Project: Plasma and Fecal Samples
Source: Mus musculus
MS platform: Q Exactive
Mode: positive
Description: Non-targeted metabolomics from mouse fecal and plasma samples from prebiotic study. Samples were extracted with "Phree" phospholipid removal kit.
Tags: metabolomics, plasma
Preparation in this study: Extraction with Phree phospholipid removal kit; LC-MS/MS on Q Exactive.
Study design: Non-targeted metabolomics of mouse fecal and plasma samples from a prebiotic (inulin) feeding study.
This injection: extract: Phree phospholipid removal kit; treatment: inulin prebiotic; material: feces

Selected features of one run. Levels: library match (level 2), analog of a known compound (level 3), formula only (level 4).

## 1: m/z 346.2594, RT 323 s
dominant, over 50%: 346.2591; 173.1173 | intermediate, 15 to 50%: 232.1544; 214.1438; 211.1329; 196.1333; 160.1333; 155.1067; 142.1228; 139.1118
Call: Likely formula C18H35NO5 ([M+H]+, ion C18H36NO5+).
Peak assignments: m/z 346.2591 precursor | m/z 232.1544 C11H22NO4+ | m/z 214.1438 C11H20NO3+ | m/z 173.1173 C9H17O3+ | m/z 160.1333 C8H18NO2+ | m/z 155.1067 C9H15O2+ | m/z 142.1228 C8H16NO+ | m/z 139.1118 C9H15O+

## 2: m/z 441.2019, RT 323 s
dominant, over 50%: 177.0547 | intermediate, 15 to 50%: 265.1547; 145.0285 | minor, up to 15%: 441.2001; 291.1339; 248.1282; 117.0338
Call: Formula C24H28N2O6, ion [M+H]+. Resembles Diferuloyl putrescine (c1(O)ccc(C=CC(=O)NCCCCNC(=O)C=Cc2ccc(O)c(OC)c2)cc1OC) but not peak for peak; possibly an isomer. (Benzenoids / Phenols).
Peak assignments: m/z 441.2001 precursor | m/z 291.1339 C15H19N2O4+ | m/z 265.1547 C14H21N2O3+ | m/z 248.1282 C14H18NO3+ | m/z 177.0547 C10H9O3+ | m/z 145.0285 C9H5O2+ | m/z 117.0338 C8H5O+

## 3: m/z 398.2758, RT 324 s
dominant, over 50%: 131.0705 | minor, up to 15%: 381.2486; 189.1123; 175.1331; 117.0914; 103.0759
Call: Likely formula C18H36O8 ([M+NH4]+, ion C18H40NO8+). Likely class: Organooxygen compounds.
Peak assignments: m/z 381.2486 C18H37O8+ | m/z 189.1123 C9H17O4+ | m/z 131.0705 C6H11O3+ | m/z 117.0914 C6H13O2+ | m/z 103.0759 C5H11O2+
Chance of each structure for C18H36O8 [M+NH4]+: 0.14 CC(O)COC(C)COC(C)COC(C)COC(C)COC(C)C(=O)O (in silico) | 0.05 CC(O)COC(C)COC(C)COC(C)C(=O)OC(C)COC(C)CO | 0.81 not listed

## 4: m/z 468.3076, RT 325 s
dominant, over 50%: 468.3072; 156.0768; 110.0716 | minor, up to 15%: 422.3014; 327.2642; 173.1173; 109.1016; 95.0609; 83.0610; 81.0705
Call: Likely formula C24H41N3O6 ([M+H]+, ion C24H42N3O6+). Likely class: Carboxylic acids and derivatives.
Peak assignments: m/z 468.3072 precursor | m/z 156.0768 C6H10N3O2+ | m/z 110.0716 C5H8N3+ | m/z 109.1016 C8H13+

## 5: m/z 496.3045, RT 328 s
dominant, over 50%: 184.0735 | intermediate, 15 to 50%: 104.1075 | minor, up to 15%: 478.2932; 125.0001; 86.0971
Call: [M+H]+ of PC 15:0, C23H46NO8P.
Peak assignments: m/z 478.2932 C23H45NO7P+ | m/z 184.0735 C5H15NO4P+ | m/z 125.0001 C2H6O4P+ | m/z 104.1075 C5H14NO+ | m/z 86.0971 C5H12N+

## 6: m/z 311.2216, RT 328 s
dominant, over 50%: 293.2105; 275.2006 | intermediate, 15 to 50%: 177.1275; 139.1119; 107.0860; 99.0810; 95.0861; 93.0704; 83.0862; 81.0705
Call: Precursor ion composition C18H31O4+; no structure assigned.
Peak assignments: m/z 293.2105 C18H29O3+ | m/z 275.2006 C18H27O2+ | m/z 177.1275 C12H17O+ | m/z 139.1119 C9H15O+ | m/z 107.0860 C8H11+ | m/z 99.0810 C6H11O+ | m/z 95.0861 C7H11+ | m/z 93.0704 C7H9+ | m/z 83.0862 C6H11+ | m/z 81.0705 C6H9+

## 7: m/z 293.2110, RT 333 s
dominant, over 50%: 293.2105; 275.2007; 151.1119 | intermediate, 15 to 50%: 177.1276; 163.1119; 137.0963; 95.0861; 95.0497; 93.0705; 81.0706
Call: The ion is C18H29O3+.
Peak assignments: m/z 293.2105 precursor | m/z 275.2007 C18H27O2+ | m/z 177.1276 C12H17O+ | m/z 163.1119 C11H15O+ | m/z 151.1119 C10H15O+ | m/z 137.0963 C9H13O+ | m/z 95.0861 C7H11+ | m/z 95.0497 C6H7O+ | m/z 93.0705 C7H9+ | m/z 81.0706 C6H9+

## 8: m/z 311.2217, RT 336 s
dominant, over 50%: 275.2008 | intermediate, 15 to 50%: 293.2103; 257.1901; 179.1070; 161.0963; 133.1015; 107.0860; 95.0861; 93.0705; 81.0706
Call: The ion is C18H31O4+. Likely class: Fatty Acyls.
Peak assignments: m/z 275.2008 C18H27O2+ | m/z 257.1901 C18H25O+ | m/z 179.1070 C11H15O2+ | m/z 161.0963 C11H13O+ | m/z 133.1015 C10H13+ | m/z 107.0860 C8H11+ | m/z 95.0861 C7H11+ | m/z 93.0705 C7H9+ | m/z 81.0706 C6H9+

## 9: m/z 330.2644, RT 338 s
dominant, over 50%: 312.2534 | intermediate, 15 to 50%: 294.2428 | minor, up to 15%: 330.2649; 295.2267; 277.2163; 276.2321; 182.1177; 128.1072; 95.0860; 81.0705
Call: The ion is C18H36NO4+.
Peak assignments: m/z 330.2649 precursor | m/z 312.2534 C18H34NO3+ | m/z 295.2267 C18H31O3+ | m/z 294.2428 C18H32NO2+ | m/z 277.2163 C18H29O2+ | m/z 276.2321 C18H30NO+ | m/z 128.1072 C7H14NO+ | m/z 81.0705 C6H9+

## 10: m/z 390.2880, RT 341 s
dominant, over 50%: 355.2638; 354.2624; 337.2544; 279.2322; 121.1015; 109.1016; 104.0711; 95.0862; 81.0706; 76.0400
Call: Likely formula C20H39NO6 ([M+H]+, ion C20H40NO6+). Likely class: Carboxylic acids and derivatives.
Peak assignments: m/z 279.2322 C18H31O2+ | m/z 109.1016 C8H13+ | m/z 104.0711 C4H10NO2+ | m/z 95.0862 C7H11+ | m/z 81.0706 C6H9+ | m/z 76.0400 C2H6NO2+
Chance of each structure for C20H39NO6 [M+H]+: 0.12 O=C(O)CNC(=O)CCCCCCCC(O)C(O)CCCCCCCCO (in silico) | 0.88 not listed

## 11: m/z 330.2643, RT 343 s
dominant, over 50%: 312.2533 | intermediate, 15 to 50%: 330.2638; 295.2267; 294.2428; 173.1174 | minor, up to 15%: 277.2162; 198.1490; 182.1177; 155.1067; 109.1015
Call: The ion is C18H36NO4+.
Peak assignments: m/z 330.2638 precursor | m/z 312.2533 C18H34NO3+ | m/z 295.2267 C18H31O3+ | m/z 294.2428 C18H32NO2+ | m/z 277.2162 C18H29O2+ | m/z 198.1490 C11H20NO2+ | m/z 173.1174 C9H17O3+ | m/z 155.1067 C9H15O2+ | m/z 109.1015 C8H13+

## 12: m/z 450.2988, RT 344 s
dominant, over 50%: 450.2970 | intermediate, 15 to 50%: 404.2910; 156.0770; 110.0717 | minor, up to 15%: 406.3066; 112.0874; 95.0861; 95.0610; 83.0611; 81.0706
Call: Likely formula C24H39N3O5 ([M+H]+, ion C24H40N3O5+). Likely class: Carboxylic acids and derivatives.
Peak assignments: m/z 450.2970 precursor | m/z 406.3066 C23H40N3O3+ | m/z 404.2910 C23H38N3O3+ | m/z 156.0770 C6H10N3O2+ | m/z 112.0874 C5H10N3+ | m/z 110.0717 C5H8N3+ | m/z 95.0861 C7H11+ | m/z 95.0610 C5H7N2+ | m/z 83.0611 C4H7N2+ | m/z 81.0706 C6H9+

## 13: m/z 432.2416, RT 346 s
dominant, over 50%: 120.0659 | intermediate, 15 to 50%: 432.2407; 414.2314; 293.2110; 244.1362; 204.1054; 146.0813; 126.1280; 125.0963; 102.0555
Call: Likely formula C21H37NO6S ([M+H]+, ion C21H38NO6S+).
Peak assignments: m/z 432.2407 precursor | m/z 414.2314 C21H36NO5S+ | m/z 293.2110 C18H29O3+ | m/z 244.1362 C12H22NO2S+ | m/z 204.1054 C9H18NO2S+ | m/z 146.0813 C6H12NO3+ | m/z 126.1280 C8H16N+ | m/z 125.0963 C8H13O+ | m/z 120.0659 C4H10NO3+ | m/z 102.0555 C4H8NO2+

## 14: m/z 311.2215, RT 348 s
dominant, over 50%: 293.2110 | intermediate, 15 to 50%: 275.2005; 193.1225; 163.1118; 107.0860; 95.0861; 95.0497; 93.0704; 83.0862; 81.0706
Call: The ion is C18H31O4+.
Peak assignments: m/z 293.2110 C18H29O3+ | m/z 275.2005 C18H27O2+ | m/z 193.1225 C12H17O2+ | m/z 163.1118 C11H15O+ | m/z 107.0860 C8H11+ | m/z 95.0861 C7H11+ | m/z 95.0497 C6H7O+ | m/z 93.0704 C7H9+ | m/z 83.0862 C6H11+ | m/z 81.0706 C6H9+

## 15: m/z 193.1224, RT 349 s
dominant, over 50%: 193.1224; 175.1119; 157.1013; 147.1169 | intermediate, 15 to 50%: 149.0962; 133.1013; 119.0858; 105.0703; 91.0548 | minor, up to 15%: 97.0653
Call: The ion is C12H17O2+.
Peak assignments: m/z 193.1224 precursor | m/z 175.1119 C12H15O+ | m/z 157.1013 C12H13+ | m/z 149.0962 C10H13O+ | m/z 147.1169 C11H15+ | m/z 133.1013 C10H13+ | m/z 119.0858 C9H11+ | m/z 105.0703 C8H9+ | m/z 97.0653 C6H9O+ | m/z 91.0548 C7H7+

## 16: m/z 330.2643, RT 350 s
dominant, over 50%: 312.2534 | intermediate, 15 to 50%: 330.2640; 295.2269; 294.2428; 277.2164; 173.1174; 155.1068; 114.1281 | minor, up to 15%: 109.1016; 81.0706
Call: The ion is C18H36NO4+.
Peak assignments: m/z 330.2640 precursor | m/z 312.2534 C18H34NO3+ | m/z 295.2269 C18H31O3+ | m/z 294.2428 C18H32NO2+ | m/z 277.2164 C18H29O2+ | m/z 173.1174 C9H17O3+ | m/z 155.1068 C9H15O2+ | m/z 114.1281 C7H16N+ | m/z 109.1016 C8H13+ | m/z 81.0706 C6H9+

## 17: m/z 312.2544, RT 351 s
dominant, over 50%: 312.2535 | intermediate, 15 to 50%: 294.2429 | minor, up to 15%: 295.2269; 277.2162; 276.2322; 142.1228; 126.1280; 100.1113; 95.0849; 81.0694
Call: The ion is C18H34NO3+.
Peak assignments: m/z 312.2535 precursor | m/z 295.2269 C18H31O3+ | m/z 294.2429 C18H32NO2+ | m/z 277.2162 C18H29O2+ | m/z 276.2322 C18H30NO+ | m/z 142.1228 C8H16NO+ | m/z 126.1280 C8H16N+ | m/z 100.1113 C6H14N+ | m/z 95.0849 C7H11+ | m/z 81.0694 C6H9+

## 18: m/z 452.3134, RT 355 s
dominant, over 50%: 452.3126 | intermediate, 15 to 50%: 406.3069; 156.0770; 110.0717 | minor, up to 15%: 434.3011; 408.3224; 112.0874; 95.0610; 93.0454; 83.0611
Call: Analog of FA 14:1 amide of histidine; mass difference +88.0524, +C4H8O2. (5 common, 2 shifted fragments) That gives C24H41N3O5 ([M+H]+). The link is tentative.
Peak assignments: m/z 452.3126 precursor | m/z 434.3011 C24H40N3O4+ | m/z 406.3069 C23H40N3O3+ | m/z 156.0770 C6H10N3O2+ | m/z 110.0717 C5H8N3+ | m/z 95.0610 C5H7N2+ | m/z 93.0454 C5H5N2+ | m/z 83.0611 C4H7N2+

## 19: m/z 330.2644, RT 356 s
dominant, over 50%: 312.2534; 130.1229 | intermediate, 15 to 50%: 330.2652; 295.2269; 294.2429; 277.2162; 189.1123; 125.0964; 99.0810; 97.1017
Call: The ion is C18H36NO4+.
Peak assignments: m/z 330.2652 precursor | m/z 312.2534 C18H34NO3+ | m/z 295.2269 C18H31O3+ | m/z 294.2429 C18H32NO2+ | m/z 277.2162 C18H29O2+ | m/z 189.1123 C9H17O4+ | m/z 130.1229 C7H16NO+ | m/z 125.0964 C8H13O+ | m/z 99.0810 C6H11O+ | m/z 97.1017 C7H13+

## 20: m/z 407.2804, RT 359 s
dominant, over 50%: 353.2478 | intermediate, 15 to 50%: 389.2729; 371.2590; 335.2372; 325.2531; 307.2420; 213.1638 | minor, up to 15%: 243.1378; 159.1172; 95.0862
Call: Level 2: 3-alpha-7-beta-12-keto | C24H38O5 | [M+H]+ | CC(CCC(=O)O)C1CCC2C3C(O)CC4CC(O)CCC4(C)C3CC(=O)C12C. (Steroids and steroid derivatives).
Peak assignments: m/z 371.2590 C24H35O3+ | m/z 353.2478 C24H33O2+ | m/z 335.2372 C24H31O+ | m/z 325.2531 C23H33O+ | m/z 307.2420 C23H31+ | m/z 213.1638 C16H21+ | m/z 159.1172 C12H15+ | m/z 95.0862 C7H11+
